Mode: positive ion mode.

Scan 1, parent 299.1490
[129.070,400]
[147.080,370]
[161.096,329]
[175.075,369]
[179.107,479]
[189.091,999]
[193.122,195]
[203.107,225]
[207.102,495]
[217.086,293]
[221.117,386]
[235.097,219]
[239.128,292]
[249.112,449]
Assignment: Ion formula C15H23O6+; adduct and structure open. Confidence 1.00. Retention time: 6.9 min.
Fragment ions: 249.112 C14H17O4+ (CH6O2 lost) | 239.128 C13H19O4+ (C2H4O2 lost) | 235.097 C13H15O4+ (C2H8O2 lost) | 221.117 C13H17O3+ (C2H6O3 lost) | 217.086 C13H13O3+ (C2H10O3 lost) | 207.102 C12H15O3+ (C3H8O3 lost) | 203.107 C13H15O2+ (C2H8O4 lost) | 193.122 C12H17O2+ (C3H6O4 lost) | 189.091 C12H13O2+ (C3H10O4 lost) | 179.107 C11H15O2+ (C4H8O4 lost) | 161.096 C11H13O+ (C4H10O5 lost) | 147.080 C10H11O+ (C5H12O5 lost) | 129.070 C10H9+ (C5H14O6 lost)

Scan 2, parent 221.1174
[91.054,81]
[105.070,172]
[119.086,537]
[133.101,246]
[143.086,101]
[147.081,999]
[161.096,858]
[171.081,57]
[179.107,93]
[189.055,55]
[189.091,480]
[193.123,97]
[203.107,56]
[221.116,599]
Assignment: Level 3: related to the [M+H-H2O]+ ion of Methyl jasmonate, CCC=CCC1C(=O)CCC1CC(=O)OC, with +O -H2 (+13.9793 Da). That gives C13H17O3+. Reads as CH2 oxidized to a carbonyl. The formula is firmer than the structure. Possibly an in-source product of scan 1. Retention time: 6.9 min.
Fragment ions: 221.116 C13H17O3+ (precursor) | 203.107 C13H15O2+ (H2O lost) | 189.091 C12H13O2+ (CH4O lost) | 179.107 C11H15O2+ (C2H2O lost) | 171.081 C12H11O+ (CH6O2 lost) | 161.096 C11H13O+ (C2H4O2 lost) | 147.081 C10H11O+ (C3H6O2 lost) | 133.101 C10H13+ (C3H4O3 lost) | 119.086 C9H11+ (C4H6O3 lost) | 105.070 C8H9+ (C5H8O3 lost) | 91.054 C7H7+ (C6H10O3 lost)

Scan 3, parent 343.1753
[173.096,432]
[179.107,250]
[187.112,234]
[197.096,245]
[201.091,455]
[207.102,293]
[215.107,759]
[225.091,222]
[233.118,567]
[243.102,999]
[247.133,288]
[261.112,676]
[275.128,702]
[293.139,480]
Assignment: Ion C17H27O7+, likely [M+H]+ of C17H26O7; structure open. Confidence 0.97. Retention time: 6.9 min.
Fragment ions: 293.139 C16H21O5+ (CH6O2 lost) | 275.128 C16H19O4+ (CH8O3 lost) | 261.112 C15H17O4+ (C2H10O3 lost) | 247.133 C15H19O3+ (C2H8O4 lost) | 243.102 C15H15O3+ (C2H12O4 lost) | 233.118 C14H17O3+ (C3H10O4 lost) | 225.091 C15H13O2+ (C2H14O5 lost) | 215.107 C14H15O2+ (C3H12O5 lost) | 207.102 C12H15O3+ (C5H12O4 lost) | 197.096 C14H13O+ (C3H14O6 lost) | 187.112 C13H15O+ (C4H12O6 lost) | 179.107 C11H15O2+ (C6H12O5 lost) | 173.096 C12H13O+ (C5H14O6 lost)

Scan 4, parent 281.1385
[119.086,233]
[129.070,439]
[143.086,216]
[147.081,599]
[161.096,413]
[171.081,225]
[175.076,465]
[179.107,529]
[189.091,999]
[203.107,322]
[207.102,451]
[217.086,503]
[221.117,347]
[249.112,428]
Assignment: Ion formula C15H21O5+; adduct and structure open. Confidence 1.00. Retention time: 6.9 min.
Fragment ions: 249.112 C14H17O4+ (CH4O lost) | 221.117 C13H17O3+ (C2H4O2 lost) | 217.086 C13H13O3+ (C2H8O2 lost) | 207.102 C12H15O3+ (C3H6O2 lost) | 203.107 C13H15O2+ (C2H6O3 lost) | 189.091 C12H13O2+ (C3H8O3 lost) | 179.107 C11H15O2+ (C4H6O3 lost) | 175.076 C11H11O2+ (C4H10O3 lost) | 171.081 C12H11O+ (C3H10O4 lost) | 161.096 C11H13O+ (C4H8O4 lost) | 147.081 C10H11O+ (C5H10O4 lost) | 143.086 C11H11+ (C4H10O5 lost) | 129.070 C10H9+ (C5H12O5 lost) | 119.086 C9H11+ (C6H10O5 lost)

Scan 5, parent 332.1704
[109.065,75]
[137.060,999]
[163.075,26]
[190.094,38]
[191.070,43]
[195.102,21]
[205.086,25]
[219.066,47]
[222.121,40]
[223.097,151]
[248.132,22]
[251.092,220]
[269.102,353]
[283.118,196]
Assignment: Ion C15H26NO7+, likely [M+NH4]+ of C15H22O7; structure open. Confidence 0.95. Retention time: 7.0 min.
Fragment ions: 283.118 C14H19O6+ (CH7NO lost) | 269.102 C13H17O6+ (C2H9NO lost) | 251.092 C13H15O5+ (C2H11NO2 lost) | 223.097 C12H15O4+ (C3H11NO3 lost) | 219.066 C12H11O4+ (C3H15NO3 lost) | 137.060 C8H9O2+ (C7H17NO5 lost) | 109.065 C7H9O+

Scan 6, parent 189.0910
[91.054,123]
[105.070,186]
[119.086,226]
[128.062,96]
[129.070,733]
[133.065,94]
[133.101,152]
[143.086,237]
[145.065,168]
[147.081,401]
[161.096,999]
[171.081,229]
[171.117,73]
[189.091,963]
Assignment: Ion formula C12H13O2+; adduct and structure open. Confidence 0.99. Retention time: 7.0 min.
Fragment ions: 189.091 C12H13O2+ (precursor) | 171.081 C12H11O+ (H2O lost) | 161.096 C11H13O+ (CO lost) | 147.081 C10H11O+ (C2H2O lost) | 145.065 C10H9O+ (C2H4O lost) | 143.086 C11H11+ (CH2O2 lost) | 133.101 C10H13+ (C2O2 lost) | 133.065 C9H9O+ (C3H4O lost) | 129.070 C10H9+ (C2H4O2 lost) | 119.086 C9H11+ (C3H2O2 lost) | 105.070 C8H9+ (C4H4O2 lost) | 91.054 C7H7+ (C5H6O2 lost)

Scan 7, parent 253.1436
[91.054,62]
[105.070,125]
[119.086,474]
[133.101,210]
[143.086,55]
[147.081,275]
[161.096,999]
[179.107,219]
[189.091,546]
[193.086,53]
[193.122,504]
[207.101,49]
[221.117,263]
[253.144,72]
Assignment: Ion formula C14H21O4+; adduct and structure open. Confidence 1.00. Retention time: 7.0 min.
Fragment ions: 253.144 C14H21O4+ (precursor) | 221.117 C13H17O3+ (CH4O lost) | 207.101 C12H15O3+ (C2H6O lost) | 193.122 C12H17O2+ (C2H4O2 lost) | 193.086 C11H13O3+ (C3H8O lost) | 189.091 C12H13O2+ (C2H8O2 lost) | 179.107 C11H15O2+ (C3H6O2 lost) | 161.096 C11H13O+ (C3H8O3 lost) | 147.081 C10H11O+ (C4H10O3 lost) | 143.086 C11H11+ (C3H10O4 lost) | 133.101 C10H13+ (C4H8O4 lost) | 119.086 C9H11+ (C5H10O4 lost) | 105.070 C8H9+ (C6H12O4 lost) | 91.054 C7H7+ (C7H14O4 lost)

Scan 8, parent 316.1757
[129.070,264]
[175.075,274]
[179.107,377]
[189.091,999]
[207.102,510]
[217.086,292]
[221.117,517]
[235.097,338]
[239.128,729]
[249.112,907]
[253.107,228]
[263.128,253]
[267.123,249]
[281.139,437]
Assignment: Ion C15H26NO6+, likely [M+NH4]+ of C15H22O6; structure open. Confidence 1.00. Retention time: 7.0 min.
Fragment ions: 281.139 C15H21O5+ (H2O + NH3 lost) | 267.123 C14H19O5+ (CH7NO lost) | 263.128 C15H19O4+ (2 H2O + NH3 lost) | 253.107 C13H17O5+ (C2H9NO lost) | 249.112 C14H17O4+ (CH9NO2 lost) | 239.128 C13H19O4+ (C2H7NO2 lost) | 235.097 C13H15O4+ (C2H11NO2 lost) | 221.117 C13H17O3+ (C2H9NO3 lost) | 217.086 C13H13O3+ (C2H13NO3 lost) | 207.102 C12H15O3+ (C3H11NO3 lost) | 189.091 C12H13O2+ (C3H13NO4 lost) | 179.107 C11H15O2+ (C4H11NO4 lost) | 129.070 C10H9+ (C5H17NO6 lost)

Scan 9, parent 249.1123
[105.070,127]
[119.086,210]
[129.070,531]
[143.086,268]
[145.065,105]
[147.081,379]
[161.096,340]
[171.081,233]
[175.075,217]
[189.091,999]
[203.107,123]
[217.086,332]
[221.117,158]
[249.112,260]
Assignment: Ion formula C14H17O4+; adduct and structure open. Confidence 1.00. Retention time: 7.0 min.
Fragment ions: 249.112 C14H17O4+ (precursor) | 221.117 C13H17O3+ (CO lost) | 217.086 C13H13O3+ (CH4O lost) | 203.107 C13H15O2+ (CH2O2 lost) | 189.091 C12H13O2+ (C2H4O2 lost) | 175.075 C11H11O2+ (C3H6O2 lost) | 171.081 C12H11O+ (C2H6O3 lost) | 161.096 C11H13O+ (C3H4O3 lost) | 147.081 C10H11O+ (C4H6O3 lost) | 145.065 C10H9O+ (C4H8O3 lost) | 143.086 C11H11+ (C3H6O4 lost) | 129.070 C10H9+ (C4H8O4 lost) | 119.086 C9H11+ (C5H6O4 lost) | 105.070 C8H9+ (C6H8O4 lost)

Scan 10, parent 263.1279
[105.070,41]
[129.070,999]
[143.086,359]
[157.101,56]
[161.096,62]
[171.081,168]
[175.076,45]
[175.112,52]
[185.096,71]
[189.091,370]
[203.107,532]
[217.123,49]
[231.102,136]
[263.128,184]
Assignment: Ion formula C15H19O4+; adduct and structure open. Confidence 1.00. Retention time: 7.0 min.
Fragment ions: 263.128 C15H19O4+ (precursor) | 231.102 C14H15O3+ (CH4O lost) | 217.123 C14H17O2+ (CH2O2 lost) | 203.107 C13H15O2+ (C2H4O2 lost) | 189.091 C12H13O2+ (C3H6O2 lost) | 185.096 C13H13O+ (C2H6O3 lost) | 175.112 C12H15O+ (C3H4O3 lost) | 175.076 C11H11O2+ (C4H8O2 lost) | 171.081 C12H11O+ (C3H8O3 lost) | 161.096 C11H13O+ (C4H6O3 lost) | 157.101 C12H13+ (C3H6O4 lost) | 143.086 C11H11+ (C4H8O4 lost) | 129.070 C10H9+ (C5H10O4 lost) | 105.070 C8H9+ (C7H10O4 lost)

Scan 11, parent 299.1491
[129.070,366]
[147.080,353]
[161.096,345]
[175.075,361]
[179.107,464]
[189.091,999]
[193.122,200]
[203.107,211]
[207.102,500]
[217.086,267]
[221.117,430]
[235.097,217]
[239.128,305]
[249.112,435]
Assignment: Ion formula C15H23O6+; adduct and structure open. Confidence 1.00. Retention time: 7.0 min.
Fragment ions: 249.112 C14H17O4+ (CH6O2 lost) | 239.128 C13H19O4+ (C2H4O2 lost) | 235.097 C13H15O4+ (C2H8O2 lost) | 221.117 C13H17O3+ (C2H6O3 lost) | 217.086 C13H13O3+ (C2H10O3 lost) | 207.102 C12H15O3+ (C3H8O3 lost) | 203.107 C13H15O2+ (C2H8O4 lost) | 193.122 C12H17O2+ (C3H6O4 lost) | 189.091 C12H13O2+ (C3H10O4 lost) | 179.107 C11H15O2+ (C4H8O4 lost) | 161.096 C11H13O+ (C4H10O5 lost) | 147.080 C10H11O+ (C5H12O5 lost) | 129.070 C10H9+ (C5H14O6 lost)

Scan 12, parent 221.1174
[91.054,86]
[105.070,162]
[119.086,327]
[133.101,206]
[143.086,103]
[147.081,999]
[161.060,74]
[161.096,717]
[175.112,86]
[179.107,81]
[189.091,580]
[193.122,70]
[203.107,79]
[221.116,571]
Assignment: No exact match. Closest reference: Methyl jasmonate, CCC=CCC1C(=O)CCC1CC(=O)OC ([M+H-H2O]+ 207.1380), shifted by +13.9793 (+O -H2). Ion formula C13H17O3+. The formula is firmer than the structure. Possibly an in-source product of scan 7. Retention time: 7.0 min.
Fragment ions: 221.116 C13H17O3+ (precursor) | 203.107 C13H15O2+ (H2O lost) | 189.091 C12H13O2+ (CH4O lost) | 179.107 C11H15O2+ (C2H2O lost) | 175.112 C12H15O+ (CH2O2 lost) | 161.096 C11H13O+ (C2H4O2 lost) | 147.081 C10H11O+ (C3H6O2 lost) | 133.101 C10H13+ (C3H4O3 lost) | 119.086 C9H11+ (C4H6O3 lost) | 105.070 C8H9+ (C5H8O3 lost) | 91.054 C7H7+ (C6H10O3 lost)

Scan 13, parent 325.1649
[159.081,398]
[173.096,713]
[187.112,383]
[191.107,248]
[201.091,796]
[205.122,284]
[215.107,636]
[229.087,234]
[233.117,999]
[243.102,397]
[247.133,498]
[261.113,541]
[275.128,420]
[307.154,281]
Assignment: Ion C17H25O6+, likely [M+H]+ of C17H24O6; structure open. Confidence 0.90. Retention time: 7.0 min.
Fragment ions: 307.154 C17H23O5+ (H2O lost) | 275.128 C16H19O4+ (CH6O2 lost) | 261.113 C15H17O4+ (C2H8O2 lost) | 247.133 C15H19O3+ (C2H6O3 lost) | 243.102 C15H15O3+ (C2H10O3 lost) | 233.117 C14H17O3+ (C3H8O3 lost) | 229.087 C14H13O3+ (C3H12O3 lost) | 215.107 C14H15O2+ (C3H10O4 lost) | 205.122 C13H17O2+ (C4H8O4 lost) | 191.107 C12H15O2+ (C5H10O4 lost) | 187.112 C13H15O+ (C4H10O5 lost) | 173.096 C12H13O+ (C5H12O5 lost) | 159.081 C11H11O+ (C6H14O5 lost)

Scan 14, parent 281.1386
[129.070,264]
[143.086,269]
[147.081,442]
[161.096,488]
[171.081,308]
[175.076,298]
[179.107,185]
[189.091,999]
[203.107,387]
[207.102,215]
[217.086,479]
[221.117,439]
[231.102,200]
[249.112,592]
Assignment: Ion formula C15H21O5+; adduct and structure open. Confidence 1.00. Retention time: 7.0 min.
Fragment ions: 249.112 C14H17O4+ (CH4O lost) | 231.102 C14H15O3+ (CH6O2 lost) | 221.117 C13H17O3+ (C2H4O2 lost) | 217.086 C13H13O3+ (C2H8O2 lost) | 207.102 C12H15O3+ (C3H6O2 lost) | 203.107 C13H15O2+ (C2H6O3 lost) | 189.091 C12H13O2+ (C3H8O3 lost) | 179.107 C11H15O2+ (C4H6O3 lost) | 175.076 C11H11O2+ (C4H10O3 lost) | 171.081 C12H11O+ (C3H10O4 lost) | 161.096 C11H13O+ (C4H8O4 lost) | 147.081 C10H11O+ (C5H10O4 lost) | 143.086 C11H11+ (C4H10O5 lost) | 129.070 C10H9+ (C5H12O5 lost)

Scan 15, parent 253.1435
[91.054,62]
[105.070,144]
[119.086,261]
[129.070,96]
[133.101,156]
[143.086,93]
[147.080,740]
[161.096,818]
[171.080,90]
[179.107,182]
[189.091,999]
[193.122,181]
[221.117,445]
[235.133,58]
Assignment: Ion formula C14H21O4+; adduct and structure open. Confidence 1.00. Retention time: 7.1 min.
Fragment ions: 235.133 C14H19O3+ (H2O lost) | 221.117 C13H17O3+ (CH4O lost) | 193.122 C12H17O2+ (C2H4O2 lost) | 189.091 C12H13O2+ (C2H8O2 lost) | 179.107 C11H15O2+ (C3H6O2 lost) | 171.080 C12H11O+ (C2H10O3 lost) | 161.096 C11H13O+ (C3H8O3 lost) | 147.080 C10H11O+ (C4H10O3 lost) | 143.086 C11H11+ (C3H10O4 lost) | 133.101 C10H13+ (C4H8O4 lost) | 129.070 C10H9+ (C4H12O4 lost) | 119.086 C9H11+ (C5H10O4 lost) | 105.070 C8H9+ (C6H12O4 lost) | 91.054 C7H7+ (C7H14O4 lost)

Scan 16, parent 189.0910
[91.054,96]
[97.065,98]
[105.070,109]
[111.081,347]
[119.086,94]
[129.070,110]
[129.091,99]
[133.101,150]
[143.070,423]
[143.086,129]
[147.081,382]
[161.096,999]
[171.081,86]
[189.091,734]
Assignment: Ion formula C12H13O2+; adduct and structure open. Confidence 1.00. Retention time: 7.1 min.
Fragment ions: 189.091 C12H13O2+ (precursor) | 171.081 C12H11O+ (H2O lost) | 161.096 C11H13O+ (CO lost) | 147.081 C10H11O+ (C2H2O lost) | 143.086 C11H11+ (CH2O2 lost) | 133.101 C10H13+ (C2O2 lost) | 129.070 C10H9+ (C2H4O2 lost) | 119.086 C9H11+ (C3H2O2 lost) | 105.070 C8H9+ (C4H4O2 lost) | 97.065 C6H9O+ (C6H4O lost) | 91.054 C7H7+ (C5H6O2 lost)

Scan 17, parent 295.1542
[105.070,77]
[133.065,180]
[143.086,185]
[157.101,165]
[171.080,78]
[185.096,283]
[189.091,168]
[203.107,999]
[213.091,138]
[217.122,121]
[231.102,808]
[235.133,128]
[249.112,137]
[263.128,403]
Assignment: Ion formula C16H23O5+; adduct and structure open. Confidence 1.00. Retention time: 7.1 min.
Fragment ions: 263.128 C15H19O4+ (CH4O lost) | 249.112 C14H17O4+ (C2H6O lost) | 235.133 C14H19O3+ (C2H4O2 lost) | 231.102 C14H15O3+ (C2H8O2 lost) | 217.122 C14H17O2+ (C2H6O3 lost) | 213.091 C14H13O2+ (C2H10O3 lost) | 203.107 C13H15O2+ (C3H8O3 lost) | 189.091 C12H13O2+ (C4H10O3 lost) | 185.096 C13H13O+ (C3H10O4 lost) | 157.101 C12H13+ (C4H10O5 lost) | 143.086 C11H11+ (C5H12O5 lost) | 133.065 C9H9O+ (C7H14O4 lost) | 105.070 C8H9+ (C8H14O5 lost)

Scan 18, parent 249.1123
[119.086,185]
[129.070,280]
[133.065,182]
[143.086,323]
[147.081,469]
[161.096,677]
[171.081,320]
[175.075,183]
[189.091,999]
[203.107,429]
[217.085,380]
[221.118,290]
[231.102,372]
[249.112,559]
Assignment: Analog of 9-(hydroxymethyl)-3,6-dimethyl-3,3a,4,5,9a,9b-hexahydroazuleno[4,5-b]furan-2,7-dione (CC1=C2C(=O)C=C(CO)C2C2OC(=O)C(C)C2CC1); mass difference -14.0157, -CH2. So [M+H]+ of C14H16O4. Treat the relationship as a lead only. May be an in-source fragment of scan 14. Retention time: 7.1 min.
Fragment ions: 249.112 C14H17O4+ (precursor) | 231.102 C14H15O3+ (H2O lost) | 221.118 C13H17O3+ (CO lost) | 203.107 C13H15O2+ (CH2O2 lost) | 189.091 C12H13O2+ (C2H4O2 lost) | 175.075 C11H11O2+ (C3H6O2 lost) | 171.081 C12H11O+ (C2H6O3 lost) | 161.096 C11H13O+ (C3H4O3 lost) | 147.081 C10H11O+ (C4H6O3 lost) | 143.086 C11H11+ (C3H6O4 lost) | 133.065 C9H9O+ (C5H8O3 lost) | 129.070 C10H9+ (C4H8O4 lost) | 119.086 C9H11+ (C5H6O4 lost)

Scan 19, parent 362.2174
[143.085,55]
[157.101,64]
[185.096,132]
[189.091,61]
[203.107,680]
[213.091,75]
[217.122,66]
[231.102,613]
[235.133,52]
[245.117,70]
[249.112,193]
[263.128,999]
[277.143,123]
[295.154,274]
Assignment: Ion C17H32NO7+, likely [M+NH4]+ of C17H28O7; structure open. Confidence 0.97. Retention time: 7.1 min.
Fragment ions: 295.154 C16H23O5+ (CH9NO2 lost) | 277.143 C16H21O4+ (CH11NO3 lost) | 263.128 C15H19O4+ (C2H13NO3 lost) | 249.112 C14H17O4+ (C3H15NO3 lost) | 245.117 C15H17O3+ (C2H15NO4 lost) | 235.133 C14H19O3+ (C3H13NO4 lost) | 231.102 C14H15O3+ (C3H17NO4 lost) | 217.122 C14H17O2+ (C3H15NO5 lost) | 189.091 C12H13O2+ (C5H19NO5 lost) | 185.096 C13H13O+ (C4H19NO6 lost) | 157.101 C12H13+ | 143.085 C11H11+

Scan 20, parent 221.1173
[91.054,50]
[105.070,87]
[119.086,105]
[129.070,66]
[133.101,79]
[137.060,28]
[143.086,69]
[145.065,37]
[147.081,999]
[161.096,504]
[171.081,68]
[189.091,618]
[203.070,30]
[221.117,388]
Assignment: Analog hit: Methyl jasmonate | CCC=CCC1C(=O)CCC1CC(=O)OC | [M+H-H2O]+ | delta +13.9793 | +O -H2. That gives C13H17O3+. Probably CH2 oxidized to a carbonyl; the site is not known. The link is tentative. Possibly an in-source product of scan 14. Retention time: 7.1 min.
Fragment ions: 221.117 C13H17O3+ (precursor) | 189.091 C12H13O2+ (CH4O lost) | 171.081 C12H11O+ (CH6O2 lost) | 161.096 C11H13O+ (C2H4O2 lost) | 147.081 C10H11O+ (C3H6O2 lost) | 145.065 C10H9O+ (C3H8O2 lost) | 133.101 C10H13+ (C3H4O3 lost) | 129.070 C10H9+ (C3H8O3 lost) | 119.086 C9H11+ (C4H6O3 lost) | 105.070 C8H9+ (C5H8O3 lost) | 91.054 C7H7+ (C6H10O3 lost)

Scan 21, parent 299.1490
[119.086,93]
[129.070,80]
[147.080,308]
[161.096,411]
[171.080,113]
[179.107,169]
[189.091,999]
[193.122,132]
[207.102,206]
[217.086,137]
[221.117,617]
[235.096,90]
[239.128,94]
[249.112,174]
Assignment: Ion formula C15H23O6+; adduct and structure open. Confidence 1.00. Retention time: 7.1 min.
Fragment ions: 249.112 C14H17O4+ (CH6O2 lost) | 239.128 C13H19O4+ (C2H4O2 lost) | 235.096 C13H15O4+ (C2H8O2 lost) | 221.117 C13H17O3+ (C2H6O3 lost) | 217.086 C13H13O3+ (C2H10O3 lost) | 207.102 C12H15O3+ (C3H8O3 lost) | 193.122 C12H17O2+ (C3H6O4 lost) | 189.091 C12H13O2+ (C3H10O4 lost) | 179.107 C11H15O2+ (C4H8O4 lost) | 171.080 C12H11O+ (C3H12O5 lost) | 161.096 C11H13O+ (C4H10O5 lost) | 147.080 C10H11O+ (C5H12O5 lost) | 129.070 C10H9+ (C5H14O6 lost) | 119.086 C9H11+ (C6H12O6 lost)

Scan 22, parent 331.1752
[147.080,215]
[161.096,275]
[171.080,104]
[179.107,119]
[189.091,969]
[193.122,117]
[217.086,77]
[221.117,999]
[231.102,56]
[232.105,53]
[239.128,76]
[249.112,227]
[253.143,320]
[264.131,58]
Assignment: Ion C16H27O7+, likely [M+H]+ of C16H26O7; structure open. Confidence 0.95. Retention time: 7.1 min.
Fragment ions: 253.143 C14H21O4+ (C2H6O3 lost) | 249.112 C14H17O4+ (C2H10O3 lost) | 239.128 C13H19O4+ (C3H8O3 lost) | 231.102 C14H15O3+ (C2H12O4 lost) | 221.117 C13H17O3+ (C3H10O4 lost) | 217.086 C13H13O3+ (C3H14O4 lost) | 193.122 C12H17O2+ (C4H10O5 lost) | 179.107 C11H15O2+ (C5H12O5 lost) | 171.080 C12H11O+ (C4H16O6 lost) | 161.096 C11H13O+ (C5H14O6 lost) | 147.080 C10H11O+ (C6H16O6 lost)

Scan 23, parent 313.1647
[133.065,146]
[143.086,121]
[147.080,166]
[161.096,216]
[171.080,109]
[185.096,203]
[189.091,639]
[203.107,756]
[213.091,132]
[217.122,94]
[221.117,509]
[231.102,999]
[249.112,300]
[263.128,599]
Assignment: Ion formula C16H25O6+; adduct and structure open. Confidence 1.00. Retention time: 7.1 min.
Fragment ions: 263.128 C15H19O4+ (CH6O2 lost) | 249.112 C14H17O4+ (C2H8O2 lost) | 231.102 C14H15O3+ (C2H10O3 lost) | 221.117 C13H17O3+ (C3H8O3 lost) | 217.122 C14H17O2+ (C2H8O4 lost) | 213.091 C14H13O2+ (C2H12O4 lost) | 203.107 C13H15O2+ (C3H10O4 lost) | 185.096 C13H13O+ (C3H12O5 lost) | 171.080 C12H11O+ (C4H14O5 lost) | 161.096 C11H13O+ (C5H12O5 lost) | 147.080 C10H11O+ (C6H14O5 lost) | 143.086 C11H11+ (C5H14O6 lost) | 133.065 C9H9O+ (C7H16O5 lost)

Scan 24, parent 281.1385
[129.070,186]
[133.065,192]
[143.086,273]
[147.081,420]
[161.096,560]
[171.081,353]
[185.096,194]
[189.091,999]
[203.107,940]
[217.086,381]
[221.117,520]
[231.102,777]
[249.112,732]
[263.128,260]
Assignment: Ion formula C15H21O5+; adduct and structure open. Confidence 1.00. Retention time: 7.1 min.
Fragment ions: 263.128 C15H19O4+ (H2O lost) | 249.112 C14H17O4+ (CH4O lost) | 231.102 C14H15O3+ (CH6O2 lost) | 221.117 C13H17O3+ (C2H4O2 lost) | 217.086 C13H13O3+ (C2H8O2 lost) | 203.107 C13H15O2+ (C2H6O3 lost) | 189.091 C12H13O2+ (C3H8O3 lost) | 185.096 C13H13O+ (C2H8O4 lost) | 171.081 C12H11O+ (C3H10O4 lost) | 161.096 C11H13O+ (C4H8O4 lost) | 147.081 C10H11O+ (C5H10O4 lost) | 143.086 C11H11+ (C4H10O5 lost) | 133.065 C9H9O+ (C6H12O4 lost) | 129.070 C10H9+ (C5H12O5 lost)

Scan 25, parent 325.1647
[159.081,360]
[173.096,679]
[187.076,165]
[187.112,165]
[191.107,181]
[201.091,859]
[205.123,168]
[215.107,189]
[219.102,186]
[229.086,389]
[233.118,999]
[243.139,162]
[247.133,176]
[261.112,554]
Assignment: Ion C17H25O6+, likely [M+H]+ of C17H24O6; structure open. Confidence 0.86. Retention time: 7.2 min.
Fragment ions: 261.112 C15H17O4+ (C2H8O2 lost) | 247.133 C15H19O3+ (C2H6O3 lost) | 243.139 C16H19O2+ (CH6O4 lost) | 233.118 C14H17O3+ (C3H8O3 lost) | 229.086 C14H13O3+ (C3H12O3 lost) | 219.102 C13H15O3+ (C4H10O3 lost) | 215.107 C14H15O2+ (C3H10O4 lost) | 205.123 C13H17O2+ (C4H8O4 lost) | 191.107 C12H15O2+ (C5H10O4 lost) | 187.112 C13H15O+ (C4H10O5 lost) | 173.096 C12H13O+ (C5H12O5 lost) | 159.081 C11H11O+ (C6H14O5 lost)

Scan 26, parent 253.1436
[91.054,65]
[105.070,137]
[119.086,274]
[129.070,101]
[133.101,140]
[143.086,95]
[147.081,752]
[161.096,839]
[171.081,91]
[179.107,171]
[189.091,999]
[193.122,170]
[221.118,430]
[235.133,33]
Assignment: Ion formula C14H21O4+; adduct and structure open. Confidence 1.00. Retention time: 7.2 min.
Fragment ions: 221.118 C13H17O3+ (CH4O lost) | 193.122 C12H17O2+ (C2H4O2 lost) | 189.091 C12H13O2+ (C2H8O2 lost) | 179.107 C11H15O2+ (C3H6O2 lost) | 171.081 C12H11O+ (C2H10O3 lost) | 161.096 C11H13O+ (C3H8O3 lost) | 147.081 C10H11O+ (C4H10O3 lost) | 143.086 C11H11+ (C3H10O4 lost) | 133.101 C10H13+ (C4H8O4 lost) | 129.070 C10H9+ (C4H12O4 lost) | 119.086 C9H11+ (C5H10O4 lost) | 105.070 C8H9+ (C6H12O4 lost) | 91.054 C7H7+ (C7H14O4 lost)

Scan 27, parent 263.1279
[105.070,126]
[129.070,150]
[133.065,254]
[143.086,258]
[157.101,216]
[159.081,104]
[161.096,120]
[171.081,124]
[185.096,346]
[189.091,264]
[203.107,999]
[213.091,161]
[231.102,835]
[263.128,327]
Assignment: Ion formula C15H19O4+; adduct and structure open. Confidence 1.00. Possibly an in-source product of scan 23. Retention time: 7.2 min.
Fragment ions: 263.128 C15H19O4+ (precursor) | 231.102 C14H15O3+ (CH4O lost) | 213.091 C14H13O2+ (CH6O2 lost) | 203.107 C13H15O2+ (C2H4O2 lost) | 189.091 C12H13O2+ (C3H6O2 lost) | 185.096 C13H13O+ (C2H6O3 lost) | 171.081 C12H11O+ (C3H8O3 lost) | 161.096 C11H13O+ (C4H6O3 lost) | 159.081 C11H11O+ (C4H8O3 lost) | 157.101 C12H13+ (C3H6O4 lost) | 143.086 C11H11+ (C4H8O4 lost) | 133.065 C9H9O+ (C6H10O3 lost) | 129.070 C10H9+ (C5H10O4 lost) | 105.070 C8H9+ (C7H10O4 lost)

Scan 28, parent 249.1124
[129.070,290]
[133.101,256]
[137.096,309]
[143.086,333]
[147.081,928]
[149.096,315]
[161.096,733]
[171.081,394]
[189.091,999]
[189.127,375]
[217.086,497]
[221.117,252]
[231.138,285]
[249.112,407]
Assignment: Ion formula C14H17O4+; adduct and structure open. Confidence 1.00. Retention time: 7.2 min.
Fragment ions: 249.112 C14H17O4+ (precursor) | 221.117 C13H17O3+ (CO lost) | 217.086 C13H13O3+ (CH4O lost) | 189.091 C12H13O2+ (C2H4O2 lost) | 171.081 C12H11O+ (C2H6O3 lost) | 161.096 C11H13O+ (C3H4O3 lost) | 149.096 C10H13O+ (C4H4O3 lost) | 147.081 C10H11O+ (C4H6O3 lost) | 143.086 C11H11+ (C3H6O4 lost) | 137.096 C9H13O+ (C5H4O3 lost) | 133.101 C10H13+ (C4H4O4 lost) | 129.070 C10H9+ (C4H8O4 lost)

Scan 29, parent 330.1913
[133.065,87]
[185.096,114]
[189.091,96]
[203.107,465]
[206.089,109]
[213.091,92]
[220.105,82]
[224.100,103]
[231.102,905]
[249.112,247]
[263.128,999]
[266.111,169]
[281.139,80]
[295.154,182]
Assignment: Ion C16H28NO6+, likely [M+NH4]+ of C16H24O6; structure open. Confidence 0.97. Retention time: 7.2 min.
Fragment ions: 295.154 C16H23O5+ (H2O + NH3 lost) | 281.139 C15H21O5+ (CH7NO lost) | 263.128 C15H19O4+ (CH9NO2 lost) | 249.112 C14H17O4+ (C2H11NO2 lost) | 231.102 C14H15O3+ (C2H13NO3 lost) | 213.091 C14H13O2+ (C2H15NO4 lost) | 203.107 C13H15O2+ (C3H13NO4 lost) | 185.096 C13H13O+ (C3H15NO5 lost) | 133.065 C9H9O+ (C7H19NO5 lost)

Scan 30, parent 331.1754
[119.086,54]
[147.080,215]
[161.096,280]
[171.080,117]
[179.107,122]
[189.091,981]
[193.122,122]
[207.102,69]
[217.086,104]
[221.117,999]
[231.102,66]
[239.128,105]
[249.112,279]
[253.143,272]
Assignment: Ion C16H27O7+, likely [M+H]+ of C16H26O7; structure open. Confidence 0.95. Retention time: 7.2 min.
Fragment ions: 253.143 C14H21O4+ (C2H6O3 lost) | 249.112 C14H17O4+ (C2H10O3 lost) | 239.128 C13H19O4+ (C3H8O3 lost) | 231.102 C14H15O3+ (C2H12O4 lost) | 221.117 C13H17O3+ (C3H10O4 lost) | 217.086 C13H13O3+ (C3H14O4 lost) | 193.122 C12H17O2+ (C4H10O5 lost) | 179.107 C11H15O2+ (C5H12O5 lost) | 171.080 C12H11O+ (C4H16O6 lost) | 161.096 C11H13O+ (C5H14O6 lost) | 147.080 C10H11O+ (C6H16O6 lost) | 119.086 C9H11+

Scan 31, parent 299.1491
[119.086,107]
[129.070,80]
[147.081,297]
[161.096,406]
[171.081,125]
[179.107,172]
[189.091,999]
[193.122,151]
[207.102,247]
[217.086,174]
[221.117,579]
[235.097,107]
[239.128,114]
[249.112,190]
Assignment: Ion formula C15H23O6+; adduct and structure open. Confidence 1.00. Retention time: 7.2 min.
Fragment ions: 249.112 C14H17O4+ (CH6O2 lost) | 239.128 C13H19O4+ (C2H4O2 lost) | 235.097 C13H15O4+ (C2H8O2 lost) | 221.117 C13H17O3+ (C2H6O3 lost) | 217.086 C13H13O3+ (C2H10O3 lost) | 207.102 C12H15O3+ (C3H8O3 lost) | 193.122 C12H17O2+ (C3H6O4 lost) | 189.091 C12H13O2+ (C3H10O4 lost) | 179.107 C11H15O2+ (C4H8O4 lost) | 171.081 C12H11O+ (C3H12O5 lost) | 161.096 C11H13O+ (C4H10O5 lost) | 147.081 C10H11O+ (C5H12O5 lost) | 129.070 C10H9+ (C5H14O6 lost) | 119.086 C9H11+ (C6H12O6 lost)

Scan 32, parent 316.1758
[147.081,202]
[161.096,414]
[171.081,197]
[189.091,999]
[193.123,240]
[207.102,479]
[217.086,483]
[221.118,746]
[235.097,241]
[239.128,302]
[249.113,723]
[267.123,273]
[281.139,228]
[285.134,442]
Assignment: Ion C15H26NO6+, likely [M+NH4]+ of C15H22O6; structure open. Confidence 0.99. Retention time: 7.2 min.
Fragment ions: 285.134 C14H21O6+ (CH5N lost) | 281.139 C15H21O5+ (H2O + NH3 lost) | 267.123 C14H19O5+ (CH7NO lost) | 249.113 C14H17O4+ (CH9NO2 lost) | 239.128 C13H19O4+ (C2H7NO2 lost) | 235.097 C13H15O4+ (C2H11NO2 lost) | 221.118 C13H17O3+ (C2H9NO3 lost) | 217.086 C13H13O3+ (C2H13NO3 lost) | 207.102 C12H15O3+ (C3H11NO3 lost) | 193.123 C12H17O2+ (C3H9NO4 lost) | 189.091 C12H13O2+ (C3H13NO4 lost) | 171.081 C12H11O+ (C3H15NO5 lost) | 161.096 C11H13O+ (C4H13NO5 lost) | 147.081 C10H11O+ (C5H15NO5 lost)

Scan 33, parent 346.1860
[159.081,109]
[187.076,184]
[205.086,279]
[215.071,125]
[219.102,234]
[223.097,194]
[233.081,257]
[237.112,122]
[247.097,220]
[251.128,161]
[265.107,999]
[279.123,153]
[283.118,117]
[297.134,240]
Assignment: Ion C16H28NO7+, likely [M+NH4]+ of C16H24O7; structure open. Confidence 0.97. Retention time: 7.2 min.
Fragment ions: 297.134 C15H21O6+ (CH7NO lost) | 283.118 C14H19O6+ (C2H9NO lost) | 279.123 C15H19O5+ (CH9NO2 lost) | 265.107 C14H17O5+ (C2H11NO2 lost) | 251.128 C14H19O4+ (C2H9NO3 lost) | 247.097 C14H15O4+ (C2H13NO3 lost) | 237.112 C13H17O4+ (C3H11NO3 lost) | 233.081 C13H13O4+ (C3H15NO3 lost) | 219.102 C13H15O3+ (C3H13NO4 lost) | 215.071 C13H11O3+ (C3H17NO4 lost) | 187.076 C12H11O2+ (C4H17NO5 lost) | 159.081 C11H11O+ (C5H17NO6 lost)

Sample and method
Source given for the study: environmental samples
Instrument: Q Exactive
Preparation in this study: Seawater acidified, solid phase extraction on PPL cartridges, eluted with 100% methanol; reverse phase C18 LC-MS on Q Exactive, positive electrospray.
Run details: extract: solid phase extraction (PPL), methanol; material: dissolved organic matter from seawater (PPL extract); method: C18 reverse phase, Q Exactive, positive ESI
Study: Lab ETNP 2017 and 2018
Accession: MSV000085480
